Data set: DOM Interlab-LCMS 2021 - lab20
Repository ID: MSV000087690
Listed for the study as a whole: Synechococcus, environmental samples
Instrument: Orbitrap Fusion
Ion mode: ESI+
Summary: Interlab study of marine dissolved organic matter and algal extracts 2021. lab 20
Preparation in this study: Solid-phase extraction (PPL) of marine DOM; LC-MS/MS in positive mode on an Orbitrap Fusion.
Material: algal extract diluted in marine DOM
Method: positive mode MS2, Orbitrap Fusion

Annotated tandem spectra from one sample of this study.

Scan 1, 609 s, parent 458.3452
{"masses": [121.0639, 121.0999, 123.1156, 133.0848, 135.1156, 147.0791, 149.0947, 149.1308, 158.0800, 165.0895, 177.1108, 191.1774, 209.1154, 222.0377, 227.1259, 236.0534, 247.2032, 271.1511, 291.2296, 315.1775, 331.2612, 335.2562, 345.2761, 359.2561, 363.2862, 373.2701, 377.2659, 381.2965, 391.2816, 409.2903, 417.2585, 426.2245, 440.2398, 440.3203, 441.3175, 458.3501], "heights": [0.219, 0.021, 0.029, 0.277, 0.025, 0.044, 0.036, 0.024, 0.024, 0.269, 0.061, 0.020, 0.152, 0.033, 0.055, 0.041, 0.135, 0.029, 0.191, 1.000, 0.061, 0.029, 0.022, 0.036, 0.041, 0.041, 0.070, 0.028, 0.038, 0.061, 0.031, 0.044, 0.098, 0.021, 0.615, 0.054], "assignment": ["C8H9O+", "", "", "", "", "C10H11O+", "", "", "", "C10H13O2+", "", "", "C12H17O3+", "", "C12H19O4+", "", "C17H27O+", "", "", "C16H27O6+", "C22H35O2+", "", "", "", "C23H39O3+ loss of C2H9NO3", "C24H37O3+ loss of CH11NO3", "C23H37O4+ loss of C2H11NO2", "", "", "C24H41O5+ loss of CH7NO", "", "", "", "", "C25H45O6+ loss of NH3", ""]}
Ion C25H48NO6+, likely [M+NH4]+ of C25H44O6; structure open. Confidence 0.95.
Candidates for C25H44O6 [M+NH4]+, with the chance of each: 0.50 CCCCCCC(C)(C)c1ccc(OCCOCCOCCOCCOCCO)cc1; 0.06 CCCCCCCCCc1ccc(OCCOCCOCCOCCOCCO)cc1; 0.04 CCC(C)CCC(CC)c1ccc(OCCOCCOCCOCCOCCO)cc1; 0.04 CCCCCC(C)(CC)c1ccc(OCCOCCOCCOCCOCCO)cc1; 0.36 not listed

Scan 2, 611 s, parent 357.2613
{"masses": [121.1002, 123.1158, 131.0842, 133.1000, 135.1157, 137.0948, 137.1311, 141.0894, 145.1001, 147.1154, 149.0947, 149.1311, 153.0894, 153.1258, 155.1050, 161.1310, 171.1150, 173.1309, 205.1932, 223.2038, 240.2297, 243.2084, 247.2034, 261.2187, 265.2140, 271.2039, 275.1982, 279.2293, 289.2135, 293.2084, 293.2451, 307.2239, 311.2186, 325.2341, 339.2501, 357.2592], "heights": [0.156, 0.080, 0.077, 0.076, 0.162, 0.072, 0.051, 0.055, 0.070, 0.106, 0.077, 0.089, 0.063, 0.052, 0.056, 0.089, 0.051, 0.053, 0.061, 0.126, 0.048, 0.055, 0.104, 0.122, 0.143, 0.078, 0.202, 0.256, 0.475, 0.626, 0.061, 1.000, 0.322, 0.049, 0.125, 0.066], "assignment": ["C9H13+", "C9H15+", "C10H11+", "C10H13+", "C10H15+", "C9H13O+", "C10H17+", "C8H13O2+", "C11H13+", "C11H15+", "C10H13O+", "C11H17+", "C9H13O2+", "C10H17O+", "C9H15O2+", "C12H17+", "C13H15+", "C13H17+", "C15H25+", "C15H27O+", "", "C18H27+", "C17H27O+", "C18H29O+ loss of C2H8O4", "C17H29O2+ loss of C3H8O3", "C19H27O+ loss of CH10O4", "C18H27O2+ loss of C2H10O3", "C18H31O2+ loss of C2H6O3", "C19H29O2+ loss of CH8O3", "C18H29O3+ loss of C2H8O2", "C19H33O2+ loss of CH2O2 + H2O", "C19H31O3+ loss of CH6O2", "C18H31O4+ loss of C2H6O", "C19H33O4+ loss of CH4O", "C20H35O4+ loss of H2O", "C20H37O5+ (precursor)"]}
Ion C20H37O5+, likely [M+H]+ of C20H36O5; structure open. Confidence 0.96.

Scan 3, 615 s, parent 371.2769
{"masses": [121.1001, 123.1158, 129.0535, 133.1000, 135.1155, 137.0947, 137.1311, 139.1103, 147.0639, 147.1154, 149.1311, 151.1102, 151.1467, 161.1310, 163.1470, 165.1258, 173.1309, 177.1622, 179.1417, 211.1671, 243.2085, 261.2189, 263.2348, 268.2613, 279.2300, 289.2135, 293.2448, 303.2291, 307.2240, 321.2396, 321.2763, 330.2094, 339.2501, 353.2082, 353.2443, 371.2756], "heights": [0.429, 0.391, 0.407, 0.286, 0.300, 0.143, 0.261, 0.162, 0.595, 0.253, 0.268, 0.160, 0.202, 0.352, 0.338, 0.274, 0.155, 0.156, 0.242, 0.157, 0.593, 0.760, 0.183, 0.152, 0.244, 0.661, 1.000, 0.260, 0.504, 0.664, 0.146, 0.218, 0.492, 0.170, 0.181, 0.657], "assignment": ["C9H13+", "C9H15+", "C6H9O3+", "C10H13+", "C10H15+", "C9H13O+", "C10H17+", "C9H15O+", "C6H11O4+", "C11H15+", "C11H17+", "C10H15O+", "C11H19+", "C12H17+", "C12H19+", "C11H17O+", "C13H17+", "C13H21+", "C12H19O+", "C13H23O2+", "C18H27+", "C18H29O+", "C18H31O+", "", "C18H31O2+ loss of C3H8O3", "C19H29O2+ loss of C2H10O3", "C19H33O2+ loss of C2H6O3", "C20H31O2+ loss of CH8O3", "C19H31O3+ loss of C2H8O2", "C20H33O3+ loss of CH6O2", "", "", "C20H35O4+ loss of CH4O", "", "", "C21H39O5+ (precursor)"]}
Ion C21H39O5+, likely [M+H]+ of C21H38O5; structure open. Confidence 0.83.

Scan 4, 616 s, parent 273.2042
{"masses": [121.1002, 123.0794, 123.1159, 125.0951, 129.0902, 131.0845, 133.1001, 135.1157, 137.0950, 137.1313, 139.1106, 143.1055, 145.1000, 147.1157, 149.0946, 149.1312, 151.1468, 153.1261, 153.1625, 157.1210, 159.1155, 161.1311, 163.1469, 171.1365, 177.1623, 187.1465, 195.1726, 205.1569, 223.1673, 227.1987, 237.1827, 241.1778, 255.1725, 255.1936, 259.1881, 273.2036], "heights": [0.391, 0.029, 0.047, 0.086, 0.023, 0.072, 0.018, 0.265, 0.016, 0.022, 0.085, 0.019, 0.087, 0.019, 0.016, 0.043, 0.012, 0.039, 0.019, 0.013, 0.034, 0.021, 0.056, 0.012, 1.000, 0.358, 0.640, 0.104, 0.143, 0.123, 0.012, 0.089, 0.013, 0.026, 0.113, 0.831], "assignment": ["C9H13+", "", "C9H15+", "C8H13O+", "", "C10H11+", "", "C10H15+", "", "", "C9H15O+", "", "C11H13+", "", "", "C11H17+", "", "", "", "", "", "", "C12H19+", "", "C13H21+ loss of C2H8O4", "C14H19+ loss of CH10O4", "C13H23O+ loss of C2H6O3", "C14H21O+ loss of CH8O3", "C14H23O2+ loss of CH6O2", "C14H27O2+ loss of CH2O2", "", "C14H25O3+ loss of CH4O", "", "", "C14H27O4+ loss of CH2", "C15H29O4+ (precursor)"]}
Ion formula C15H29O4+; adduct and structure open. Class: Fatty Acyls. Confidence 1.00.

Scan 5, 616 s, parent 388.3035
{"masses": [121.1002, 123.1159, 125.0948, 135.1158, 137.1312, 139.1106, 147.1153, 149.1310, 151.1467, 153.1259, 161.1311, 163.1465, 165.1256, 179.1414, 183.1725, 197.1516, 203.1259, 217.1414, 223.1671, 237.1833, 243.2087, 261.2190, 263.2344, 271.2038, 279.2293, 289.2136, 293.2450, 295.2601, 307.2240, 311.2551, 321.2394, 325.2344, 339.2500, 347.2166, 347.2531, 371.2763], "heights": [0.184, 0.141, 0.086, 0.169, 0.101, 0.121, 0.099, 0.081, 0.092, 0.083, 0.125, 0.095, 0.087, 0.145, 0.078, 0.099, 0.075, 0.099, 0.086, 0.078, 0.237, 0.426, 0.117, 0.076, 0.292, 0.432, 1.000, 0.075, 0.468, 0.122, 0.127, 0.213, 0.468, 0.131, 0.128, 0.075], "assignment": ["C9H13+", "C9H15+", "C8H13O+", "C10H15+", "C10H17+", "C9H15O+", "C11H15+", "C11H17+", "C11H19+", "C10H17O+", "C12H17+", "C12H19+", "C11H17O+", "C12H19O+", "C12H23O+", "C12H21O2+", "C10H19O4+", "C11H21O4+", "", "", "C18H27+", "C18H29O+", "C18H31O+", "C19H27O+", "C18H31O2+", "C19H29O2+ loss of C2H13NO3", "C19H33O2+ loss of C2H9NO3", "C19H35O2+ loss of C2H7NO3", "C19H31O3+ loss of C2H11NO2", "C19H35O3+ loss of C2H7NO2", "C20H33O3+ loss of CH9NO2", "C19H33O4+ loss of C2H9NO", "C20H35O4+ loss of CH7NO", "", "", "C21H39O5+ loss of NH3"]}
Ion formula C21H42NO5+; adduct and structure open. Confidence 1.00.

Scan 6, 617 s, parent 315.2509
{"masses": [121.1002, 123.1158, 125.0951, 129.0897, 131.0842, 133.1001, 135.1156, 137.1314, 139.1107, 143.1051, 145.0997, 147.1155, 149.1311, 151.1103, 151.1468, 153.1260, 157.0997, 159.1153, 161.1310, 163.1467, 165.1260, 167.1418, 173.1310, 177.1620, 181.1569, 219.2087, 229.1931, 237.2191, 247.2036, 255.1725, 265.2139, 269.2454, 283.2239, 297.2397, 301.2348, 315.2498], "heights": [0.360, 0.186, 0.090, 0.035, 0.031, 0.093, 0.415, 0.154, 0.108, 0.034, 0.039, 0.103, 0.334, 0.036, 0.034, 0.111, 0.029, 0.040, 0.053, 0.196, 0.068, 0.071, 0.038, 0.072, 0.046, 0.769, 0.110, 0.609, 0.161, 0.040, 0.350, 0.134, 0.079, 0.031, 0.136, 1.000], "assignment": ["C9H13+", "C9H15+", "C8H13O+", "C7H13O2+", "C10H11+", "C10H13+", "C10H15+", "C10H17+", "C9H15O+", "C8H15O2+", "C11H13+", "C11H15+", "C11H17+", "C10H15O+", "C11H19+", "C10H17O+", "", "C12H15+", "C12H17+", "C12H19+", "C11H17O+", "C11H19O+", "C13H17+", "", "C12H21O+", "C16H27+ loss of C2H8O4", "C17H25+ loss of CH10O4", "C16H29O+ loss of C2H6O3", "C17H27O+ loss of CH8O3", "", "C17H29O2+ loss of CH6O2", "C17H33O2+ loss of CH2O2", "C17H31O3+ loss of CH4O", "C18H33O3+ loss of H2O", "C17H33O4+ loss of CH2", "C18H35O4+ (precursor)"]}
Ion C18H35O4+, likely [M+H]+ of C18H34O4; structure open. Confidence 0.98.

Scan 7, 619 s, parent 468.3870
{"masses": [130.0851, 133.0848, 135.1155, 149.0586, 151.0953, 163.0737, 177.1105, 195.1210, 221.1361, 239.1469, 271.1878, 283.1726, 285.2035, 314.2748, 427.2156, 451.3593, 468.3860], "heights": [0.013, 0.346, 0.010, 0.010, 0.013, 0.057, 0.162, 0.041, 0.016, 0.043, 0.054, 1.000, 0.020, 0.026, 0.020, 0.058, 0.040], "assignment": ["", "", "", "", "", "C10H11O2+", "", "C8H19O5+", "", "C10H23O6+", "", "C12H27O7+", "", "", "", "C24H51O7+ loss of NH3", "C24H54NO7+ (precursor)"]}
Ion C24H54NO7+, likely [M+NH4]+ of C24H50O7; structure open. Class: Organooxygen compounds. Confidence 0.94.
Candidates for C24H50O7 [M+NH4]+, with the chance of each: 0.30 Hexaethylene glycol monododecyl ether, CCCCCCCCCCCCOCCOCCOCCOCCOCCOCCO; 0.07 CCCCCCCCCCC(C)OCCOCCOCCOCCOCCOCCO (in silico); 0.07 CC(C)CC(C)CC(CC(C)C)OCCOCCOCCOCCOCCOCCO; 0.56 not listed

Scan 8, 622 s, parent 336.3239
{"masses": [121.1002, 123.1158, 125.0948, 128.1058, 133.0845, 133.1001, 135.1157, 137.0946, 137.1313, 139.1103, 142.1213, 147.1154, 149.1312, 151.0951, 151.1101, 151.1464, 161.1311, 163.1463, 165.1258, 165.1619, 170.1522, 175.1466, 177.1620, 189.1620, 203.1775, 205.1930, 219.2085, 221.2239, 223.2035, 237.2191, 240.2298, 249.2192, 301.2864, 304.2323, 319.2968, 336.3232], "heights": [0.147, 0.178, 0.036, 0.088, 0.036, 0.195, 0.175, 0.045, 0.095, 0.055, 0.042, 0.135, 0.124, 0.277, 0.039, 0.067, 0.151, 0.060, 0.050, 0.052, 0.046, 0.090, 0.044, 0.048, 0.037, 0.045, 0.060, 0.048, 0.037, 0.036, 0.038, 0.037, 0.469, 0.063, 1.000, 0.515], "assignment": ["C9H13+", "C9H15+", "", "C7H14NO+", "", "C10H13+", "C10H15+", "C9H13O+", "C10H17+", "C9H15O+", "C8H16NO+", "C11H15+", "C11H17+", "", "", "C11H19+", "C12H17+", "C12H19+", "C11H17O+", "C12H21+", "C10H20NO+", "C13H19+", "C13H21+", "", "", "C15H25+", "C16H27+", "C16H29+", "", "", "", "", "C22H37+ loss of H2O + NH3", "", "C22H39O+ loss of NH3", "C22H42NO+ (precursor)"]}
Best ion formula, uncertain: C22H42NO+. Confidence 0.82.

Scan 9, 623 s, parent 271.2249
{"masses": [121.1001, 123.0793, 123.1159, 133.1001, 135.1158, 137.0948, 137.1313, 139.1104, 141.1259, 147.1156, 149.1309, 151.1102, 151.1467, 153.1258, 159.1152, 159.1922, 161.1310, 163.1464, 165.1260, 167.1411, 171.1154, 175.1466, 179.1412, 179.1776, 187.1099, 193.1929, 197.1881, 203.1774, 207.2089, 217.1932, 221.1878, 225.2193, 235.2036, 239.1984, 253.2145, 271.2240], "heights": [0.364, 0.082, 0.381, 0.341, 0.247, 0.104, 0.305, 0.065, 0.102, 0.320, 0.143, 0.145, 0.154, 0.133, 0.122, 0.079, 0.250, 0.074, 0.182, 0.066, 0.066, 0.164, 0.114, 0.099, 0.081, 0.066, 0.070, 0.186, 0.238, 0.632, 0.087, 0.419, 0.310, 0.116, 0.178, 1.000], "assignment": ["C9H13+", "C8H11O+", "C9H15+", "C10H13+", "C10H15+", "C9H13O+", "C10H17+", "C9H15O+", "C9H17O+", "C11H15+", "C11H17+", "", "C11H19+", "C10H17O+", "", "", "", "", "", "C11H19O+", "", "C13H19+ loss of C3H12O3", "", "C13H23+ loss of C3H8O3", "", "C14H25+ loss of C2H6O3", "C13H25O+ loss of C3H6O2", "C15H23+ loss of CH8O3", "C15H27+ loss of CH2O2 + H2O", "C16H25+ loss of 3 H2O", "C15H25O+ loss of CH6O2", "C15H29O+ loss of CH2O2", "C16H27O+ loss of 2 H2O", "C15H27O2+ loss of CH4O", "C16H29O2+ loss of H2O", "C16H31O3+ (precursor)"]}
Ion formula C16H31O3+; adduct and structure open. Class: Fatty Acyls. Confidence 1.00.

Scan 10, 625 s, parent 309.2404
{"masses": [121.1002, 123.1158, 131.0845, 133.1001, 135.1157, 137.0950, 137.1315, 143.0844, 145.1000, 147.1155, 149.1312, 151.1104, 153.1260, 157.0999, 159.1155, 161.1310, 163.1104, 163.1467, 165.1261, 171.1152, 173.1309, 175.1467, 177.1259, 179.1415, 185.1306, 189.1257, 193.1569, 199.1463, 221.1512, 231.2088, 241.1930, 249.2189, 259.2033, 277.2137, 291.2297, 309.2398], "heights": [0.171, 0.077, 0.049, 0.140, 0.237, 0.070, 0.055, 0.049, 0.082, 0.147, 0.131, 0.452, 0.072, 0.044, 0.053, 0.247, 0.168, 0.074, 0.079, 0.084, 0.061, 0.088, 0.045, 0.331, 0.089, 0.061, 0.060, 0.058, 0.060, 0.059, 0.124, 0.080, 0.157, 1.000, 0.054, 0.138], "assignment": ["C9H13+", "C9H15+", "C10H11+", "C10H13+", "C10H15+", "C9H13O+", "C10H17+", "C11H11+", "C11H13+", "C11H15+", "C11H17+", "C10H15O+", "C10H17O+", "C12H13+", "C12H15+", "C12H17+", "C11H15O+", "C12H19+", "C11H17O+", "", "", "C13H19+", "C12H17O+", "C12H19O+", "", "", "C13H21O+", "", "C14H21O2+ loss of C5H12O", "C17H27+ loss of C2H6O3", "C18H25+ loss of CH8O3", "C17H29O+ loss of C2H4O2", "C18H27O+ loss of CH6O2", "C18H29O2+ loss of CH4O", "C19H31O2+ loss of H2O", "C19H33O3+ (precursor)"]}
Ion formula C19H33O3+; adduct and structure open. Class: Fatty Acyls. Confidence 1.00.

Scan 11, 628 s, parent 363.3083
{"masses": [121.1002, 123.0794, 123.1159, 130.0852, 133.0848, 137.1314, 147.1157, 151.0953, 159.1154, 161.1311, 169.1935, 173.1309, 177.1105, 195.1210, 197.1313, 201.1260, 211.1463, 213.2194, 247.1678, 257.2449, 259.3071, 261.1828, 275.2549, 289.2146, 301.2697, 303.2299, 303.2654, 316.9840, 317.2821, 319.2817, 322.2715, 331.2239, 331.2609, 345.2402, 345.2780, 363.3070], "heights": [0.019, 0.023, 0.019, 0.205, 1.000, 0.015, 0.024, 0.171, 0.017, 0.021, 0.027, 0.014, 0.224, 0.933, 0.015, 0.015, 0.015, 0.015, 0.015, 0.073, 0.014, 0.155, 0.018, 0.017, 0.015, 0.044, 0.018, 0.017, 0.017, 0.032, 0.015, 0.033, 0.016, 0.021, 0.025, 0.461], "assignment": ["", "", "", "", "", "", "", "C6H15O4+", "", "", "", "", "", "C8H19O5+", "", "", "", "", "", "C16H33O2+", "", "", "", "", "", "", "", "", "", "", "", "", "", "", "", "C20H43O5+ (precursor)"]}
Ion formula C20H43O5+; adduct and structure open. Confidence 1.00.

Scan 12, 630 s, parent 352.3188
{"masses": [121.1002, 123.1158, 131.0845, 133.1001, 135.1157, 137.1313, 141.1261, 145.0999, 147.1156, 149.1311, 151.1468, 153.1262, 159.1156, 161.1310, 163.1467, 165.1624, 173.1308, 175.1466, 179.1415, 187.1467, 195.1365, 195.1727, 209.1520, 209.1884, 221.1878, 223.1672, 225.1832, 226.1781, 237.1829, 251.1987, 289.2860, 299.2709, 307.2969, 317.2812, 335.2916, 352.3180], "heights": [0.064, 0.110, 0.018, 0.034, 0.065, 0.065, 0.026, 0.027, 0.028, 0.044, 0.040, 0.047, 0.025, 0.049, 0.029, 0.025, 0.044, 0.018, 0.025, 0.029, 0.020, 0.036, 0.028, 0.024, 0.024, 0.036, 0.019, 0.024, 0.030, 0.034, 0.029, 0.045, 0.078, 0.144, 1.000, 0.247], "assignment": ["C9H13+", "C9H15+", "", "", "C10H15+", "C10H17+", "", "", "", "C11H17+", "C11H19+", "C10H17O+", "", "C12H17+", "", "", "C13H17+", "", "", "", "", "", "", "", "", "", "", "", "", "", "", "C22H35+ loss of 2 H2O + NH3", "C21H39O+ loss of CH3NO", "C22H37O+ loss of H2O + NH3", "C22H39O2+ loss of NH3", "C22H42NO2+ (precursor)"]}
Ion formula C22H42NO2+; adduct and structure open. Confidence 0.99.

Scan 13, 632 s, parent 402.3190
{"masses": [121.1002, 123.1158, 133.1001, 135.1157, 137.1314, 139.1104, 147.1155, 148.0312, 148.0384, 149.1312, 151.1466, 161.1311, 163.1468, 175.1465, 179.1414, 193.1569, 209.1515, 211.1671, 225.1827, 237.1827, 251.1985, 257.2239, 275.2345, 277.2500, 285.2192, 293.2448, 303.2292, 307.2605, 309.2761, 320.2635, 321.2396, 325.2707, 335.2552, 339.2499, 353.2657, 361.2315], "heights": [0.117, 0.121, 0.058, 0.134, 0.096, 0.047, 0.074, 0.045, 0.056, 0.091, 0.050, 0.098, 0.068, 0.112, 0.080, 0.100, 0.057, 0.076, 0.068, 0.059, 0.073, 0.151, 0.498, 0.151, 0.061, 0.250, 0.490, 1.000, 0.079, 0.047, 0.684, 0.053, 0.093, 0.300, 0.485, 0.050], "assignment": ["C9H13+", "C9H15+", "C10H13+", "C10H15+", "C10H17+", "C9H15O+", "C11H15+", "", "", "C11H17+", "C11H19+", "C12H17+", "C12H19+", "C13H19+", "C12H19O+", "C13H21O+", "C13H21O2+", "C13H23O2+", "C14H25O2+", "", "", "C19H29+", "C19H31O+", "C19H33O+", "C20H29O+", "C19H33O2+", "C20H31O2+ loss of C2H13NO3", "C20H35O2+ loss of C2H9NO3", "C20H37O2+ loss of C2H7NO3", "", "C20H33O3+ loss of C2H11NO2", "C20H37O3+ loss of C2H7NO2", "C21H35O3+ loss of CH9NO2", "C20H35O4+ loss of C2H9NO", "C21H37O4+ loss of CH7NO", ""]}
Ion C22H44NO5+, likely [M+NH4]+ of C22H40O5; structure open. Confidence 0.92.

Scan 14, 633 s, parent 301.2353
{"masses": [121.1002, 123.1158, 125.0951, 129.0898, 131.0842, 133.1001, 135.1156, 137.0948, 137.1313, 139.1106, 143.1055, 145.0997, 149.1311, 153.1260, 159.1152, 163.1103, 163.1467, 167.1415, 173.1311, 177.1616, 189.1103, 191.1776, 201.1619, 209.1881, 219.1724, 233.2239, 237.1827, 241.2140, 251.2349, 255.1931, 269.2080, 283.2036, 284.2638, 286.0452, 287.2191, 301.2336], "heights": [0.283, 0.085, 0.063, 0.021, 0.018, 0.042, 0.412, 0.043, 0.034, 0.078, 0.019, 0.049, 0.151, 0.072, 0.038, 0.021, 0.039, 0.035, 0.041, 0.036, 0.045, 0.746, 0.192, 0.517, 0.088, 0.038, 0.172, 0.152, 0.032, 0.067, 0.019, 0.017, 0.020, 0.027, 1.000, 0.018], "assignment": ["C9H13+", "C9H15+", "C8H13O+", "", "", "C10H13+", "C10H15+", "C9H13O+", "", "C9H15O+", "", "C11H13+", "C11H17+", "C10H17O+", "", "", "", "", "", "", "C9H17O4+", "C14H23+", "C15H21+", "C14H25O+ loss of C3H8O3", "C15H23O+ loss of C2H10O3", "", "C15H25O2+ loss of C2H8O2", "C15H29O2+ loss of C2H4O2", "", "C15H27O3+ loss of C2H6O", "", "", "", "", "C16H31O4+ loss of CH2", "C17H33O4+ (precursor)"]}
Ion C17H33O4+, likely [M+H]+ of C17H32O4; structure open. Confidence 0.99.

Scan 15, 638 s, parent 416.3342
{"masses": [121.1002, 123.1158, 133.1001, 135.1156, 137.0947, 137.1313, 147.1156, 149.1313, 151.1468, 153.0896, 161.1312, 163.1467, 165.1261, 173.1157, 175.1467, 183.1362, 187.1310, 189.1624, 203.1260, 209.1514, 271.2396, 289.2501, 291.2650, 299.2342, 307.2604, 317.2447, 321.2761, 331.2606, 335.2552, 339.2864, 349.2708, 353.2650, 367.2812, 375.2467, 385.2916, 399.3073], "heights": [0.048, 0.090, 0.043, 0.055, 0.025, 0.037, 0.037, 0.041, 0.026, 0.026, 0.038, 0.037, 0.029, 0.036, 0.041, 0.027, 0.031, 0.032, 0.036, 0.025, 0.072, 0.144, 0.027, 0.097, 0.178, 0.497, 0.291, 0.067, 1.000, 0.069, 0.148, 0.058, 0.592, 0.026, 0.076, 0.074], "assignment": ["C9H13+", "C9H15+", "C10H13+", "C10H15+", "", "", "", "C11H17+", "", "", "", "", "", "", "C13H19+", "", "", "", "", "", "C20H31+", "C20H33O+", "", "C21H31O+", "C20H35O2+", "C21H33O2+ loss of C2H13NO3", "C21H37O2+ loss of C2H9NO3", "C22H35O2+ loss of CH11NO3", "C21H35O3+ loss of C2H11NO2", "C21H39O3+ loss of C2H7NO2", "C22H37O3+ loss of CH9NO2", "C21H37O4+ loss of C2H9NO", "C22H39O4+ loss of CH7NO", "", "C22H41O5+ loss of CH5N", "C23H43O5+ loss of NH3"]}
Ion formula C23H46NO5+; adduct and structure open. Confidence 1.00.

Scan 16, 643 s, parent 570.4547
{"masses": [121.1002, 130.0850, 131.0689, 133.0847, 135.1152, 177.1105, 178.1578, 195.1207, 221.1360, 239.1466, 265.1609, 283.1724, 285.1649, 327.1984, 363.1383, 371.2244, 371.2536, 372.9235, 391.1811, 416.3462, 520.8057, 529.2689, 530.9517, 535.3582, 546.6277, 553.4264, 570.4542], "heights": [0.011, 0.032, 0.011, 0.656, 0.011, 0.283, 0.013, 0.017, 0.034, 0.029, 0.013, 0.075, 0.010, 0.058, 0.011, 1.000, 0.012, 0.011, 0.012, 0.011, 0.011, 0.014, 0.011, 0.013, 0.011, 0.077, 0.252], "assignment": ["", "", "", "C6H13O3+", "", "C8H17O4+", "", "", "", "", "", "C12H27O7+", "", "C14H31O8+", "", "C16H35O9+", "", "", "", "", "", "", "", "", "", "C29H61O9+ loss of NH3", "C29H64NO9+ (precursor)"]}
Ion C29H64NO9+, likely [M+NH4]+ of C29H60O9; structure open. Confidence 0.94.
Candidates for C29H60O9 [M+NH4]+, with the chance of each: 0.23 CCCCCCCCCCCC(C)OCCOCCOCCOCCOCCOCCOCCOCCO; 0.06 CCCCCCCCCCCCCOCCOCCOCCOCCOCCOCCOCCOCCO; 0.03 CCCCCCC(CCCCCC)OCCOCCOCCOCCOCCOCCOCCOCCO (in silico); 0.68 not listed

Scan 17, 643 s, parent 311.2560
{"masses": [121.1002, 123.1157, 125.0951, 131.0844, 133.1003, 135.0794, 135.1156, 137.0949, 137.1313, 139.1105, 141.1261, 145.0999, 147.1155, 149.0947, 149.1312, 151.1467, 153.1260, 159.1156, 163.1103, 163.1467, 167.1052, 169.1573, 173.1310, 177.1624, 181.1206, 181.1569, 183.1363, 219.2086, 223.1672, 233.2243, 243.2086, 251.2348, 261.2189, 270.2768, 279.2294, 311.2540], "heights": [0.237, 0.131, 0.063, 0.055, 0.064, 0.054, 0.324, 0.053, 0.088, 0.059, 0.085, 0.052, 0.057, 0.071, 0.137, 0.062, 0.673, 0.053, 0.056, 0.065, 0.060, 0.059, 0.052, 0.062, 0.059, 0.059, 0.242, 0.068, 0.048, 0.215, 0.156, 0.241, 0.288, 0.556, 1.000, 0.172], "assignment": ["C9H13+", "C9H15+", "C8H13O+", "C10H11+", "C10H13+", "C9H11O+", "C10H15+", "C9H13O+", "C10H17+", "C9H15O+", "C9H17O+", "C11H13+", "C11H15+", "C10H13O+", "C11H17+", "C11H19+", "C10H17O+", "C12H15+", "C11H15O+", "C12H19+", "C10H15O2+", "C11H21O+", "", "C13H21+", "C11H17O2+", "C12H21O+", "C11H19O2+", "C16H27+ loss of C3H8O3", "C14H23O2+ loss of C5H12O", "C17H29+ loss of C2H6O3", "C18H27+ loss of CH8O3", "C17H31O+ loss of C2H4O2", "C18H29O+ loss of CH6O2", "", "C18H31O2+ loss of CH4O", "C19H35O3+ (precursor)"]}
Lipid FA 18:2;O methyl ester (C19H34O3, [M+H]+); chains and positions are not fixed. Confidence 0.91.

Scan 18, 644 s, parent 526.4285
{"masses": [130.0847, 133.0848, 177.1105, 215.1253, 221.1362, 239.1470, 283.1728, 309.1878, 315.2864, 327.1747, 327.1984, 509.4015, 526.4273], "heights": [0.020, 0.590, 0.220, 0.017, 0.038, 0.048, 0.055, 0.014, 0.014, 0.010, 1.000, 0.132, 0.153], "assignment": ["", "", "", "", "", "C10H23O6+", "C12H27O7+", "", "", "", "C14H31O8+", "C27H57O8+ loss of NH3", "C27H60NO8+ (precursor)"]}
Ion C27H60NO8+, likely [M+NH4]+ of C27H56O8; structure open. Class: Organooxygen compounds. Confidence 0.91.
